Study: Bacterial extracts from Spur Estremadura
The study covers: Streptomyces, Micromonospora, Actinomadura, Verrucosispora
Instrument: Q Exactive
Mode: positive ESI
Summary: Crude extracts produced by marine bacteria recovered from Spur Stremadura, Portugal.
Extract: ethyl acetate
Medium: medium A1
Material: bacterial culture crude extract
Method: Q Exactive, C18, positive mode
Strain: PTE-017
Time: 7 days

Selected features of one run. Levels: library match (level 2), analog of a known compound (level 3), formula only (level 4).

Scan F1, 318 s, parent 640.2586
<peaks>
89.0602  50 <C4H9O2+>
115.0756  2
133.0859  25 <C6H13O3+>
149.0232  100 <C8H5O3+>
155.0702  2
173.0805  1
175.0392  1
177.1120  3
193.0494  38 <C10H9O4+>
217.1060  1
237.0754  19 <C12H13O5+>
263.0908  3
281.1016  34 <C14H17O6+>
325.1278  5 <C16H21O7+>
369.1530  2
429.1166  2
473.1436  8
517.1702  11
</peaks>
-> Likely formula C30H38O14 ([M+NH4]+, ion C30H42NO14+). Likely class: Benzene and substituted derivatives.

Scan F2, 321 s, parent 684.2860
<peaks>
89.0602  59 <C4H9O2+>
115.0755  1
133.0859  18 <C6H13O3+>
149.0232  100 <C8H5O3+>
175.0387  2
177.1121  8 <C8H17O4+>
193.0494  33 <C10H9O4+>
237.0755  16 <C12H13O5+>
263.0906  2
281.1016  25 <C14H17O6+>
325.1277  8 <C16H21O7+>
369.1547  1
413.1801  2
473.1438  10
517.1703  2
561.1959  8
</peaks>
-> Likely formula C32H42O15 ([M+NH4]+, ion C32H46NO15+).
Ranked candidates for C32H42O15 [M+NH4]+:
O=C(OCCOCCO)c1ccccc1C(=O)OCCOCCOC(=O)c1ccccc1C(=O)OCCOCCOCCOCCO (in silico): 0.16
something else: 0.84

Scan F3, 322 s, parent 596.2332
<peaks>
81.0340  3
89.0602  31 <C4H9O2+>
109.0287  4 <C6H5O2+>
117.0912  2
133.0860  3
149.0233  100 <C8H5O3+>
167.0702  4
177.1121  2
185.0809  1
193.0495  31 <C10H9O4+>
237.0756  15 <C12H13O5+>
255.0857  2
281.1017  42 <C14H17O6+>
325.1277  3
403.1020  1
429.1179  5
473.1441  33
517.1698  4 <C26H29O11+>
</peaks>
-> Likely formula C28H34O13 ([M+NH4]+, ion C28H38NO13+).
Ranked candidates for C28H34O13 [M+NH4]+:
O=C(OCCOCCO)c1ccccc1C(=O)OCCOCCOC(=O)c1ccccc1C(=O)OCCOCCO: 0.14
something else: 0.86

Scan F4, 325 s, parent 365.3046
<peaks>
81.0704  42 <C6H9+>
93.0703  34 <C7H9+>
95.0860  57 <C7H11+>
107.0858  66 <C8H11+>
109.1015  100 <C8H13+>
119.0856  27 <C9H11+>
121.1013  50 <C9H13+>
123.1169  32 <C9H15+>
125.0962  24
133.1012  34 <C10H13+>
135.1169  30 <C10H15+>
147.1169  20 <C11H15+>
149.1325  99 <C11H17+>
167.1430  29 <C11H19O+>
175.1481  58 <C13H19+>
193.1587  81 <C13H21O+>
211.1691  27
347.2943  34 <C23H39O2+>
</peaks>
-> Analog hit: FA 20:2 | [M+H]+ | delta +56.0262 | +C3H4O. Likely C23H40O3, observed as [M+H]+. The formula is firmer than the structure.

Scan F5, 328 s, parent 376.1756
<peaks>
79.0548  3
81.0340  6 <C5H5O+>
83.0497  7 <C5H7O+>
85.0289  6 <C4H5O2+>
91.0547  100 <C7H7+>
97.0288  3
99.0444  3
105.0338  10 <C7H5O+>
107.0494  18 <C7H7O+>
111.0443  8 <C6H7O2+>
127.0390  3
129.0547  17 <C6H9O3+>
144.0477  21
147.0651  40 <C6H11O4+>
233.1897  4
251.0911  2
253.1068  6 <C13H17O5+>
359.1486  6 <C20H23O6+>
</peaks>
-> Likely formula C20H22O6 ([M+NH4]+, ion C20H26NO6+).
Ranked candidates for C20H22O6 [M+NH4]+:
OCC(O)C1OC(c2ccccc2)OC2COC(c3ccccc3)OC21: 0.15
OCC1OC(c2ccccc2)OC2C(CO)OC(c3ccccc3)OC12: 0.09
OCC1OC(c2ccccc2)OCC(O)C2OC(c3ccccc3)OC12: 0.06
OC1COC(c2ccccc2)OCC2OC(c3ccccc3)OC2C1O: 0.05
OC1COC(c2ccccc2)OC(C2COC(c3ccccc3)O2)C1O: 0.05
something else: 0.60

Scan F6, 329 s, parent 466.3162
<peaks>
76.0399  14 <C2H6NO2+>
107.0857  5 <C8H11+>
147.1167  5 <C11H15+>
158.0810  14 <C7H12NO3+>
159.1168  8 <C12H15+>
199.1483  9 <C15H19+>
209.1323  23 <C16H17+>
211.1480  6 <C16H19+>
213.1636  12 <C16H21+>
225.1639  6 <C17H21+>
227.1430  16 <C16H19O+>
227.1783  10 <C17H23+>
241.1948  6 <C18H25+>
295.2419  5
319.2418  38 <C24H31+>
337.2523  62 <C24H33O+>
412.2842  100 <C26H38NO3+>
430.2947  19 <C26H40NO4+>
</peaks>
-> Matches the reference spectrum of glycocholic acid. Formula C26H43NO6, ion [M+H]+, structure C12CC(O)CCC1(C)C1CC(O)C3(C)C(C(C)CCC(=O)NCC(=O)O)CCC3C1C(O)C2.

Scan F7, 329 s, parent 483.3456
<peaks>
76.0399  8 <C2H6NO2+>
117.0912  9
158.0811  9 <C7H12NO3+>
159.1168  4 <C12H15+>
175.1324  3
199.1479  5 <C15H19+>
209.1323  14 <C16H17+>
211.1481  4 <C16H19+>
213.1639  7 <C16H21+>
225.1637  3 <C17H21+>
227.1429  11 <C16H19O+>
227.1783  5 <C17H23+>
319.2416  24 <C24H31+>
337.2522  49 <C24H33O+>
412.2843  100 <C26H38NO3+>
430.2948  43 <C26H40NO4+>
448.3055  12
466.3163  9
</peaks>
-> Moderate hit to glycocholic acid, CC(CCC(=O)NCC(=O)O)C1CCC2C3C(O)CC4CC(O)CCC4(C)C3CC(O)C12C; C26H43NO6 as [M+NH4]+. The formula is firmer than the structure.

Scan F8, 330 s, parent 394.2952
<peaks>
87.0445  23 <C4H7O2+>
88.0761  24 <C4H10NO+>
106.0865  1
121.0649  1
135.0805  1
148.0966  100 <C6H14NO3+>
149.0959  14 <C10H13O+>
163.1115  8 <C11H15O+>
175.1118  1
177.1273  2
247.2053  10 <C17H27O+>
394.2964  17 <C23H40NO4+ precursor>
</peaks>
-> Ion formula probably C23H40NO4+.

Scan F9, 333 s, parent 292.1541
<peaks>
83.0497  13 <C5H7O+>
83.0861  7 <C6H11+>
85.1018  8 <C6H13+>
87.0445  23 <C4H7O2+>
89.0602  37
91.0546  4 <C7H7+>
98.9846  6
107.0706  47 <C4H11O3+>
111.0443  100 <C6H7O2+>
121.0653  11 <C8H9O+>
135.0807  12 <C9H11O+>
149.0961  34 <C10H13O+>
163.1116  26 <C11H15O+>
177.1272  14 <C12H17O+>
191.1435  6 <C13H19O+>
233.1902  7
247.2056  45
275.2582  14
</peaks>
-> The ion is C16H22NO4+.

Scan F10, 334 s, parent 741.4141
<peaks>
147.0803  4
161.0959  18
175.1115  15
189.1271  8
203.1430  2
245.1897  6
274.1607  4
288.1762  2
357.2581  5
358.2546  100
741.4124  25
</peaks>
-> No confident match or formula.

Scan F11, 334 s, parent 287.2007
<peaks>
81.0704  13 <C6H9+>
95.0859  17 <C7H11+>
105.0701  13 <C8H9+>
107.0858  15 <C8H11+>
119.0856  13 <C9H11+>
133.1011  19 <C10H13+>
145.1010  16 <C11H13+>
147.1166  39 <C11H15+>
157.1010  13 <C12H13+>
171.1166  16 <C13H15+>
185.1323  27 <C14H17+>
187.1479  16 <C14H19+>
211.1478  22 <C16H19+>
219.1377  17 <C14H19O2+>
229.1584  21 <C16H21O+>
251.1791  24 <C19H23+>
269.1895  47 <C19H25O+>
287.2002  100 <C19H27O2+ precursor>
</peaks>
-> The ion is C19H27O2+.
Ranked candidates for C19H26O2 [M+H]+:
CC12CCC3C(CC=C4CCCCC43C)C1CC(=O)C2=O: 0.06
CC12CCC3C(CC=C4CCCC(=O)C43C)C1CCC2=O: 0.04
something else: 0.90

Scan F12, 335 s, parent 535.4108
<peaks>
86.0969  21
128.1070  25 <C7H14NO+>
145.1334  86 <C7H17N2O+>
199.1472  3 <C15H19+>
209.1323  6 <C16H17+>
213.1635  5 <C16H21+>
227.1428  5 <C16H19O+>
227.1765  12 <C12H23N2O2+>
241.1938  2
295.2416  3
319.2415  12
337.2522  24
422.3407  3
463.3680  2
481.3784  100 <C31H49N2O2+>
499.3889  29 <C31H51N2O3+>
517.3997  12 <C31H53N2O4+>
535.4097  14 <C31H55N2O5+ precursor>
</peaks>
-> Level 3: related to the [M+H]+ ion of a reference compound, CC(C)CNC(=O)CCC(C)C1CCC2C3C(O)CC4CC(O)CCC4(C)C3CC(O)C12C, with +C3H5NO (+71.0371 Da). So [M+H]+ of C31H54N2O5. The scaffold is a hypothesis.

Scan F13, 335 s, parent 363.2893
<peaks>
81.0704  36 <C6H9+>
93.0703  38 <C7H9+>
95.0859  72 <C7H11+>
105.0701  27 <C8H9+>
107.0858  100 <C8H11+>
109.1014  51 <C8H13+>
121.1013  66 <C9H13+>
131.0855  22 <C10H11+>
133.1012  52 <C10H13+>
139.1116  20 <C9H15O+>
147.1167  20 <C11H15+>
149.1324  100 <C11H17+>
161.1323  21 <C12H17+>
163.1479  18 <C12H19+>
167.1429  28 <C11H19O+>
173.1324  78 <C13H17+>
191.1429  67 <C13H19O+>
209.1534  87 <C13H21O2+>
</peaks>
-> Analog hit: FA 20:3 | [M+H]+ | delta +56.0262 | +C3H4O. That gives C23H38O3 ([M+H]+). The formula is firmer than the structure.

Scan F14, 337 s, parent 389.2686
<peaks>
95.0847  9 <C7H11+>
145.1012  8 <C11H13+>
157.1010  8 <C12H13+>
197.1324  7 <C15H17+>
199.1478  8 <C15H19+>
209.1324  11 <C16H17+>
211.1481  8 <C16H19+>
227.1429  12 <C16H19O+>
235.1478  16
243.1376  7 <C16H19O2+>
245.1534  17 <C16H21O2+>
253.1583  17
271.1689  20 <C18H23O2+>
317.2261  28 <C24H29+>
335.2366  73 <C24H31O+>
353.2471  100 <C24H33O2+>
371.2576  40 <C24H35O3+>
389.2685  15 <C24H37O4+ precursor>
</peaks>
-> The ion is C24H37O4+.

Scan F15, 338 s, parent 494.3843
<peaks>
86.0969  9 <C5H12N+>
87.0809  5
104.1073  50 <C5H14NO+>
159.1166  4 <C12H15+>
186.1487  19 <C10H20NO2+>
199.1479  5 <C15H19+>
209.1323  6 <C16H17+>
213.1635  9 <C16H21+>
227.1432  5 <C16H19O+>
227.1788  6 <C17H23+>
241.1945  3 <C18H25+>
295.2409  4
319.2415  10
337.2521  19
440.3519  100 <C29H46NO2+>
458.3623  24 <C29H48NO3+>
476.3733  12 <C29H50NO4+>
494.3836  7 <C29H52NO5+ precursor>
</peaks>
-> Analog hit: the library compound | CC(CCC(=O)OCC(C)(C)N)C1CCC2C3C(O)CC4CC(O)CCC4(C)C3CC(O)C12C | [M+H]+ | delta +14.0157 | +CH2. Likely C29H51NO5, observed as [M+H]+. Reads as one more CH2 (methylated form or homolog). Treat the relationship as a lead only.

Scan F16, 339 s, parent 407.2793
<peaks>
145.1010  9 <C11H13+>
197.1323  9 <C15H17+>
199.1480  8 <C15H19+>
209.1328  8 <C16H17+>
213.1635  10 <C16H21+>
225.1636  9
227.1429  9
235.1479  11
243.1376  29
245.1534  13 <C16H21O2+>
253.1585  12
271.1689  17
307.2415  29 <C23H31+>
317.2261  17 <C24H29+>
335.2365  43 <C24H31O+>
353.2471  100 <C24H33O2+>
371.2577  31 <C24H35O3+>
389.2682  13 <C24H37O4+>
</peaks>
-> Neutral formula C24H38O5 ([M+H]+); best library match 3-alpha-7-beta-12-keto, SMILES CC(CCC(=O)O)C1CCC2C3C(O)CC4CC(O)CCC4(C)C3CC(=O)C12C.

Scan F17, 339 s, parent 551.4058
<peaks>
84.0813  36
86.0969  7
102.0917  18
161.0962  11
161.1283  49 <C7H17N2O2+>
175.1116  8
209.1323  7 <C16H17+>
213.1635  7 <C16H21+>
227.1429  6 <C16H19O+>
243.1705  10 <C12H23N2O3+>
319.2417  12
337.2523  26
344.2581  9
455.3631  23
497.3734  100 <C31H49N2O3+>
515.3841  32 <C31H51N2O4+>
533.3945  14 <C31H53N2O5+>
551.4047  18 <C31H55N2O6+ precursor>
</peaks>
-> Level 3: related to the [M+H]+ ion of a known compound, CC(CCC(=O)OCC(C)(C)N)C1CCC2C3C(O)CC4CC(O)CCC4(C)C3CC(O)C12C, with +C3H5NO (+71.0371 Da). Likely C31H54N2O6, observed as [M+H]+. Treat the relationship as a lead only.

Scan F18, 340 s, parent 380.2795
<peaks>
83.0860  2
87.0445  22 <C4H7O2+>
88.0762  22 <C4H10NO+>
105.0701  1
107.0858  2
121.0649  8 <C8H9O+>
135.0804  41 <C9H11O+>
148.0967  100 <C6H14NO3+>
149.0960  9 <C10H13O+>
163.1118  2
233.1898  41 <C16H25O+>
380.2794  21 <C22H38NO4+ precursor>
</peaks>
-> The ion is C22H38NO4+.

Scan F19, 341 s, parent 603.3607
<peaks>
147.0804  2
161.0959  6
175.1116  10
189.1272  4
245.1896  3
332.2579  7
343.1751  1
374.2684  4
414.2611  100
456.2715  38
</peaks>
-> No confident match or formula.

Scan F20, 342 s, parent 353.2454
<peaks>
120.0657  62
143.0859  28 <C11H11+>
145.1009  24 <C11H13+>
157.1013  23 <C12H13+>
209.1327  26 <C16H17+>
225.1636  29 <C17H21+>
227.1432  25 <C16H19O+>
235.1478  100 <C18H19+>
243.1380  23 <C16H19O2+>
245.1533  38 <C16H21O2+>
253.1586  82 <C18H21O+>
258.1572  26
271.1691  96 <C18H23O2+>
285.1842  31 <C19H25O2+>
297.1848  43 <C20H25O2+>
317.2260  71 <C24H29+>
318.1783  31
335.2369  84 <C24H31O+>
</peaks>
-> The ion is C24H33O2+.
